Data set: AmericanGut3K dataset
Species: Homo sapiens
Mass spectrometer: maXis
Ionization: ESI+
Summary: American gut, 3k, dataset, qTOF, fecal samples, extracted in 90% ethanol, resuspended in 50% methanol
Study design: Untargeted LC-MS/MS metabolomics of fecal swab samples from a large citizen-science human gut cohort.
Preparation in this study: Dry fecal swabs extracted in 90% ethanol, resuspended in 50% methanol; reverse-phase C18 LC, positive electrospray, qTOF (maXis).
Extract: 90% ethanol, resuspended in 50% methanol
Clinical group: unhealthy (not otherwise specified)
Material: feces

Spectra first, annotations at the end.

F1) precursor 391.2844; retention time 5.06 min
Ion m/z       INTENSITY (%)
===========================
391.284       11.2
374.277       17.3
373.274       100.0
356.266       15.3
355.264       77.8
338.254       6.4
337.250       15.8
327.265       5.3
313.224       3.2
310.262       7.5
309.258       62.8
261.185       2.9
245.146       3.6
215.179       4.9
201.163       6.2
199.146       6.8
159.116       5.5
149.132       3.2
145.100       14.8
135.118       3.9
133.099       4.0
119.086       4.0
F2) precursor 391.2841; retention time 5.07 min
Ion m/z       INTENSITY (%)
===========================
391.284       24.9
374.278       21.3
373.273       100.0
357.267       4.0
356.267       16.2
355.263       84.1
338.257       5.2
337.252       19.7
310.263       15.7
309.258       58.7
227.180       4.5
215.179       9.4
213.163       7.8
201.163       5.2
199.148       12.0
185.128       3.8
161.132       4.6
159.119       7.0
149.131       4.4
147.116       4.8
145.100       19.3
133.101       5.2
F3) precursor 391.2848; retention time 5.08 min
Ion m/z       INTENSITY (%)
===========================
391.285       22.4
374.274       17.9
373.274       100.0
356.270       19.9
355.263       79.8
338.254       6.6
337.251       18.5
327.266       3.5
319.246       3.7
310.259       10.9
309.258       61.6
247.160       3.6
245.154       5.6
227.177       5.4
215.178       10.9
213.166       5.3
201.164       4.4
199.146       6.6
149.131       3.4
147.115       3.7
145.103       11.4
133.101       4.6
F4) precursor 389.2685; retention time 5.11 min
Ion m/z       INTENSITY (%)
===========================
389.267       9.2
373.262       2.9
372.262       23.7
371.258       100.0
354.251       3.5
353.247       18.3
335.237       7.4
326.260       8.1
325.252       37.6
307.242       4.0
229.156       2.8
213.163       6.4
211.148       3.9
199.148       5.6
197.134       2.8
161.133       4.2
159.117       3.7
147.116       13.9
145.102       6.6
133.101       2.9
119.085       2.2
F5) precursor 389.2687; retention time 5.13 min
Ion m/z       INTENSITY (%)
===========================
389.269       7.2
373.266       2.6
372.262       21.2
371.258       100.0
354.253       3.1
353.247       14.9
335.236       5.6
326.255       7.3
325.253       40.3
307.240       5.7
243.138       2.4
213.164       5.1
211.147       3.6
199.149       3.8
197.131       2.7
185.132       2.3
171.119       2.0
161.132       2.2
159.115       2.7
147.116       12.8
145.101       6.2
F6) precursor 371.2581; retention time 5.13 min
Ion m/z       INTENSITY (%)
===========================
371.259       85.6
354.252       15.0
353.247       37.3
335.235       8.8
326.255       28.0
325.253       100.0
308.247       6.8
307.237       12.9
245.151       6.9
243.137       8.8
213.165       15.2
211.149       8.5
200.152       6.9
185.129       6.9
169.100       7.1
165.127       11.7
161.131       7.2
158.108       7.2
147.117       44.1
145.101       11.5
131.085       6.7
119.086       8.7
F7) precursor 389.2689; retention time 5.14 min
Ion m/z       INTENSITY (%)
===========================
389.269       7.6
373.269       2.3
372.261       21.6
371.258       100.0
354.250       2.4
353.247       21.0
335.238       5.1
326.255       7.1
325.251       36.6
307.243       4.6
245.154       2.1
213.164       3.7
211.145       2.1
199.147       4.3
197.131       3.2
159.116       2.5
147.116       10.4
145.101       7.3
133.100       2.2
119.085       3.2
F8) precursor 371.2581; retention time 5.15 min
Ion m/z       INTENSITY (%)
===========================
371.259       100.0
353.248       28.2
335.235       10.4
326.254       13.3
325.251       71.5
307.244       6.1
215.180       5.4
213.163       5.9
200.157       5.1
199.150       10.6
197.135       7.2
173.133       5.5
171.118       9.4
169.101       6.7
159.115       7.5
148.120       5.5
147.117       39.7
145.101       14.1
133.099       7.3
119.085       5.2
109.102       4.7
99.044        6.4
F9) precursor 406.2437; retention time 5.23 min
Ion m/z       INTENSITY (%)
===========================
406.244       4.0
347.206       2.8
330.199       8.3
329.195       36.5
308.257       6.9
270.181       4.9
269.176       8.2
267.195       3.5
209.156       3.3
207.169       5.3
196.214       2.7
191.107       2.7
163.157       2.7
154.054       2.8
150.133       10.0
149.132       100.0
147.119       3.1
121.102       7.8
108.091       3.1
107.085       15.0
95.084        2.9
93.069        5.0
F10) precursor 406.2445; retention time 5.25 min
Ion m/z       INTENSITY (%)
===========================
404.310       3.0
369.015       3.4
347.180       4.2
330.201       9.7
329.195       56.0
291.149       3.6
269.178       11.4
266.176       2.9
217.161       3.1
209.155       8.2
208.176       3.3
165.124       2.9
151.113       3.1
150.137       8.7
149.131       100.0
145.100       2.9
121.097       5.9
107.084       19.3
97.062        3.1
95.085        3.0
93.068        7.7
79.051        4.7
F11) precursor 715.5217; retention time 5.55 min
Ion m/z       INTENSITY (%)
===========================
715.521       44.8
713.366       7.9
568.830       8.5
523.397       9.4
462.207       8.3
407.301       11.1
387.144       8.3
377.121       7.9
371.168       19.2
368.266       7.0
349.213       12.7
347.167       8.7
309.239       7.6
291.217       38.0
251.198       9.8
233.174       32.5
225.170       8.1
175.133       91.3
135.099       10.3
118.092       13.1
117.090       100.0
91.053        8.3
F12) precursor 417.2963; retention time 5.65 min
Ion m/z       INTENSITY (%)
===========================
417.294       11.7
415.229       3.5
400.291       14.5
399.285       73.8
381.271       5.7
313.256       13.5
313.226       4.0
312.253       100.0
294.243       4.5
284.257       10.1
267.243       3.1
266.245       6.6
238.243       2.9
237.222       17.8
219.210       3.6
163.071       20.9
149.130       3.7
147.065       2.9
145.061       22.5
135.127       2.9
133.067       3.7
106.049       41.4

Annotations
F1 (391.2844): Formula C24H38O4, ion [M+H]+. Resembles 12-Ketolithocholic acid (CC(CCC(=O)O)C1CCC2C3CCC4CC(O)CCC4(C)C3CC(=O)C12C) but not peak for peak; possibly an isomer. Class: Steroids and steroid derivatives.
Annotated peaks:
  391.284 precursor
  373.274 C24H37O3+ (loss of H2O)
  355.264 C24H35O2+ (loss of 2 H2O)
  337.250 C24H33O+ (loss of 3 H2O)
  309.258 C23H33+ (loss of CH6O4)
  261.185 C17H25O2+
  215.179 C16H23+
  201.163 C15H21+
  149.132 C11H17+
  145.100 C11H13+
F2 (391.2841): Level 3: C24H38O4 | [M+H]+ | 12-Ketolithocholic acid or isomer | CC(CCC(=O)O)C1CCC2C3CCC4CC(O)CCC4(C)C3CC(=O)C12C. (Lipids and lipid-like molecules > Steroids and steroid derivatives).
Annotated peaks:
  391.284 precursor
  373.273 C24H37O3+ (loss of H2O)
  355.263 C24H35O2+ (loss of 2 H2O)
  337.252 C24H33O+ (loss of 3 H2O)
  309.258 C23H33+ (loss of CH6O4)
  227.180 C17H23+
  215.179 C16H23+
  213.163 C16H21+
  201.163 C15H21+
  199.148 C15H19+
  161.132 C12H17+
  149.131 C11H17+
  145.100 C11H13+
F3 (391.2848): C24H38O4, seen as [M+H]+. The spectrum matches 12-Ketolithocholic acid, C12CC(=O)C3(C)C(C(C)CCC(=O)O)CCC3C1CCC1CC(O)CCC12C (MSI level 2). A positional isomer or stereoisomer could give the same spectrum. Compound class: Lipids and lipid-like molecules > Steroids and steroid derivatives.
Annotated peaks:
  391.285 precursor
  373.274 C24H37O3+ (loss of H2O)
  356.270 C24H36O2+•
  355.263 C24H35O2+ (loss of 2 H2O)
  337.251 C24H33O+ (loss of 3 H2O)
  327.266 C23H35O+ (loss of CH2O2 + H2O)
  309.258 C23H33+ (loss of CH6O4)
  245.154 C16H21O2+
  215.178 C16H23+
  201.164 C15H21+
F4 (389.2685): Ion formula C24H37O4+; adduct and structure open. Class: Steroids and steroid derivatives. (p = 1.00).
Annotated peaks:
  389.267 precursor
  371.258 C24H35O3+ (loss of H2O)
  353.247 C24H33O2+ (loss of 2 H2O)
  335.237 C24H31O+ (loss of 3 H2O)
  325.252 C23H33O+ (loss of CH2O2 + H2O)
  213.163 C16H21+
  199.148 C15H19+
  147.116 C11H15+
  145.102 C11H13+
F5 (389.2687): Ion formula C24H37O4+; adduct and structure open. Class: Steroids and steroid derivatives.
Annotated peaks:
  389.269 precursor
  371.258 C24H35O3+ (loss of H2O)
  353.247 C24H33O2+ (loss of 2 H2O)
  335.236 C24H31O+ (loss of 3 H2O)
  325.253 C23H33O+ (loss of CH2O2 + H2O)
  307.240 C23H31+ (loss of CH6O4)
  213.164 C16H21+
  147.116 C11H15+
  145.101 C11H13+
F6 (371.2581): Ion formula C24H35O3+; adduct and structure open. Class: Steroids and steroid derivatives. May be an in-source fragment.
Annotated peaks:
  371.259 precursor
  353.247 C24H33O2+ (loss of H2O)
  335.235 C24H31O+ (loss of 2 H2O)
  325.253 C23H33O+ (loss of CH2O2)
  243.137 C16H19O2+
  211.149 C16H19+
  165.127 C11H17O+
  147.117 C11H15+
  145.101 C11H13+
  131.085 C10H11+
  119.086 C9H11+
F7 (389.2689): Ion formula C24H37O4+; adduct and structure open. Class: Steroids and steroid derivatives. (p = 1.00).
Annotated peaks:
  389.269 precursor
  371.258 C24H35O3+ (loss of H2O)
  353.247 C24H33O2+ (loss of 2 H2O)
  335.238 C24H31O+ (loss of 3 H2O)
  325.251 C23H33O+ (loss of CH2O2 + H2O)
  307.243 C23H31+ (loss of CH6O4)
  199.147 C15H19+
  147.116 C11H15+
  145.101 C11H13+
F8 (371.2581): Ion formula C24H35O3+; adduct and structure open. Class: Steroids and steroid derivatives. May be an in-source fragment. (p = 1.00).
Annotated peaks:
  371.259 precursor
  353.248 C24H33O2+ (loss of H2O)
  335.235 C24H31O+ (loss of 2 H2O)
  325.251 C23H33O+ (loss of CH2O2)
  215.180 C16H23+
  213.163 C16H21+
  173.133 C13H17+
  169.101 C13H13+
  147.117 C11H15+
  145.101 C11H13+
  119.085 C9H11+
  109.102 C8H13+
  99.044 C5H7O2+
F9 (406.2437): Ion C19H36NO8+, likely [M+NH4]+ of C19H32O8; structure open. Class: Carboxylic acids and derivatives.
Annotated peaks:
  406.244 precursor
  329.195 C17H29O6+ (loss of C2H7NO2)
  269.176 C15H25O4+
  149.132 C11H17+
  121.102 C9H13+
  107.085 C8H11+
  93.069 C7H9+
F10 (406.2445): Ion C19H36NO8+, likely [M+NH4]+ of C19H32O8; structure open. Class: Carboxylic acids and derivatives.
Annotated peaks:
  329.195 C17H29O6+ (loss of C2H7NO2)
  269.178 C18H23NO+•
  149.131 C11H17+
  107.084 C8H11+
F11 (715.5217): PPG (12), CC(O)COC(C)COC(C)COC(C)COC(C)COC(C)COC(C)COC(C)COC(C)COC(C)COC(C)COC(C)CO; C36H74O13, [M+H]+. No standard was run. Class: Organooxygen compounds. (p = 0.92).
Candidates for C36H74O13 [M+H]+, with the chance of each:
  92% PPG (12), CC(O)COC(C)COC(C)COC(C)COC(C)COC(C)COC(C)COC(C)COC(C)COC(C)COC(C)COC(C)CO
  8% other
Annotated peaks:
  715.521 precursor
  407.301 C21H43O7+
  371.168 C18H27O8+
  291.217 C15H31O5+
  233.174 C12H25O4+
  175.133 C9H19O3+
  117.090 C6H13O2+
F12 (417.2963): Ion C21H41N2O6+, likely [M+H]+ of C21H40N2O6; structure open. Class: Carboxylic acids and derivatives.
Candidates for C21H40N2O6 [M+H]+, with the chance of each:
  20% CCCCCCCCCCCCCC(O)CC(=O)NCC(=O)NC(CO)C(=O)O (in silico)
  4% CC(C)CCCCCCCCCCC(O)CC(=O)NCC(=O)NC(CO)C(=O)O (in silico)
  76% other
Annotated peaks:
  417.294 precursor
  399.285 C21H39N2O5+ (loss of H2O)
  313.226 C20H29N2O+
  312.253 C18H34NO3+
  294.243 C18H32NO2+
  284.257 C17H34NO2+
  237.222 C16H29O+
  163.071 C5H11N2O4+
  145.061 C5H9N2O3+
  106.049 C3H8NO3+
